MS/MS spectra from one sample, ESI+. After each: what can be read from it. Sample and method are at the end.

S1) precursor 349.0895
185.042	79	C6H10NaO5+
186.045	7
187.036	19	C9H8NaO3+
349.089	100	C15H18NaO8+ precursor
Annotation: C15H18NaO8+; most likely C15H18O8 as [M+Na]+. No structure assigned. Eluted at 98 s.
Possible structures for C15H18O8 [M+Na]+ (probability): O=C(C=Cc1ccccc1O)OC1OC(CO)C(O)C(O)C1O: 0.08 | O=C(O)C=Cc1ccccc1OC1OC(CO)C(O)C(O)C1O: 0.05 | O=C(O)C=Cc1ccc(OC2OC(CO)C(O)C(O)C2O)cc1: 0.05 | Coumaroyl Hexoside, O=C(C=Cc1ccc(O)cc1)OC1OC(CO)C(O)C(O)C1O: 0.05 | something else: 0.77

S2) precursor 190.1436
85.028	9	C4H5O2+
88.039	27	C3H6NO2+
95.085	33	C7H11+
109.101	8	C8H13+
112.112	82	C7H14N+
116.966	21
126.127	12	C8H16N+
130.123	100	C7H16NO+
131.126	8
137.096	12	C9H13O+
139.982	44
146.118	11	C7H16NO2+
147.067	12
154.123	11	C9H16NO+
154.970	7
155.106	7	C9H15O2+
166.981	9
167.977	79
172.096	7
172.133	45	C9H18NO2+
175.062	7
190.144	24	C9H20NO3+ precursor
Annotation: C9H20NO3+; most likely C9H19NO3 as [M+H]+. No structure assigned. Class: Carboxylic acids and derivatives. Eluted at 99 s.
Possible structures for C9H19NO3 [M+H]+ (probability): CCCCCC(O)C(N)CC(=O)O (in silico): 0.13 | something else: 0.87

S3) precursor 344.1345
89.060	13	C4H9O2+
133.086	7	C6H13O3+
147.044	92	C9H7O2+
148.048	10
165.055	100	C9H9O3+
166.058	12
Annotation: C15H22NO8+; most likely C15H18O8 as [M+NH4]+. No structure assigned. Class: Organooxygen compounds. Eluted at 101 s.
Possible structures for C15H18O8 [M+NH4]+ (probability): O=C(O)C=Cc1ccc(OC2OC(CO)C(O)C(O)C2O)cc1: 0.30 | Coumaroyl Hexoside, O=C(C=Cc1ccc(O)cc1)OC1OC(CO)C(O)C(O)C1O: 0.08 | O=C(O)C=Cc1ccccc1OC1OC(CO)C(O)C(O)C1O: 0.05 | something else: 0.57

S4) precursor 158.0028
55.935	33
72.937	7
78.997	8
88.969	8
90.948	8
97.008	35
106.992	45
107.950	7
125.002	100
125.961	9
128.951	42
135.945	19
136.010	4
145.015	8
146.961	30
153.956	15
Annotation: Unassigned. Eluted at 102 s.

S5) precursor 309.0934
71.049	17	C4H7O+
75.044	11	C3H7O2+
85.029	78	C4H5O2+
127.039	5	C6H7O3+
129.055	16	C6H9O3+
147.044	100	C9H7O2+
148.047	11
151.039	11	C8H7O3+
153.018	5	C7H5O4+
309.094	94	C13H18NaO7+ precursor
Annotation: C13H18NaO7+; most likely C13H18O7 as [M+Na]+. No structure assigned. Eluted at 102 s.

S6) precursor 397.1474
69.034	4	C4H5O+
69.070	4	C5H9+
73.029	7	C3H5O2+
85.029	8	C4H5O2+
97.028	7	C5H5O2+
115.039	10	C5H7O3+
127.039	4	C6H7O3+
133.049	5	C5H9O4+
137.060	12	C8H9O2+
145.050	8	C6H9O4+
167.070	95	C9H11O3+
185.042	5	C6H10NaO5+
234.086	11	C11H15NaO4+•
235.094	14	C11H16NaO4+
313.105	4
345.135	8
397.147	100	C17H26NaO9+ precursor
Annotation: C17H26NaO9+; most likely C17H26O9 as [M+Na]+. No structure assigned. Eluted at 106 s.
Possible structures for C17H26O9 [M+Na]+ (probability): Dihydrosyringin, COc1cc(CCCO)cc(OC)c1OC1OC(CO)C(O)C(O)C1O: 0.41 | something else: 0.59

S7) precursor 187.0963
79.054	8	C6H7+
81.070	15	C6H9+
95.086	30	C7H11+
105.070	16	C8H9+
123.080	100	C8H11O+
124.084	9
141.091	11	C8H13O2+
151.075	36	C9H11O2+
169.086	15	C9H13O3+
187.097	8	C9H15O4+ precursor
Annotation: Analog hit: Azelaic acid | O=C(O)CCCCCCCC(=O)O | [M+H]+ | delta -2.0157 | -H2. Likely C9H14O4, observed as [M+H]+. Treat the relationship as a lead only. Eluted at 110 s.

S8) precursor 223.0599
58.066	5
91.054	2	C7H7+
93.070	5	C7H9+
107.049	6	C7H7O+
119.049	4	C8H7O+
121.065	3	C8H9O+
135.044	3	C8H7O2+
155.975	2
162.031	3	C9H6O3+•
163.039	9	C9H7O3+
165.055	5	C9H9O3+
169.065	3
178.123	3
187.075	2
190.026	11	C10H6O4+•
191.031	2
200.972	2
205.085	2
207.029	2	C10H7O5+
208.037	11	C10H8O5+•
209.043	2
223.060	100	C11H11O5+ precursor
Annotation: C11H11O5+; most likely C11H10O5 as [M+H]+. No structure assigned. Eluted at 110 s.
Possible structures for C11H10O5 [M+H]+ (probability): Fraxidin, COc1cc2ccc(=O)oc2c(O)c1OC: 0.06 | Isofraxidin, COc1cc2ccc(=O)oc2c(OC)c1O: 0.06 | something else: 0.88

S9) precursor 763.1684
185.042	9	C6H10NaO5+
231.026	39	C10H8NaO5+
232.030	4
245.043	5	C11H10NaO5+
379.099	18	C16H20NaO9+
393.079	100	C16H18NaO10+
394.084	15
407.097	9
Annotation: Composition C32H36NaO20+; not identified further. Eluted at 112 s.

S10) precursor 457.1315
183.065	6	C9H11O4+
263.052	13	C11H12NaO6+
279.083	12	C12H16NaO6+
295.078	100	C12H16NaO7+
296.082	14
457.131	78	C18H26NaO12+ precursor
Annotation: C18H26NaO12+; most likely C18H26O12 as [M+Na]+. No structure assigned. Class: Prenol lipids. Eluted at 114 s.
Possible structures for C18H26O12 [M+Na]+ (probability): COC(=O)CC1C(C(=O)OC)=COC(OC2OC(CO)C(O)C(O)C2O)C1=CCO: 0.40 | something else: 0.60

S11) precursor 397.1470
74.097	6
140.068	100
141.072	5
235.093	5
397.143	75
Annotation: Not annotated. Eluted at 117 s.

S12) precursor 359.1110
85.029	7	C4H5O2+
107.049	50	C7H7O+
108.052	7
131.049	8	C9H7O+
137.060	16	C8H9O2+
153.018	10	C7H5O4+
161.060	2	C10H9O2+
162.029	21
163.075	11	C10H11O2+
177.054	4	C10H9O3+
179.106	4	C11H15O2+
187.075	2	C12H11O2+
197.117	16
359.110	100	C19H19O7+ precursor
Annotation: Composition C19H19O7+; not identified further. Possibly formed in the source. Eluted at 119 s.

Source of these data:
Species: Mus musculus
MS platform: Q Exactive
Study design: Untargeted metabolomics of mice exposed to sleep disruption.
Preparation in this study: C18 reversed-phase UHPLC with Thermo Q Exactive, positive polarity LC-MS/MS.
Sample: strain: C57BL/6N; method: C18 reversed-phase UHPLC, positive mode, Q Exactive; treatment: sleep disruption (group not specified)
Project: ONR MouseStudy
MassIVE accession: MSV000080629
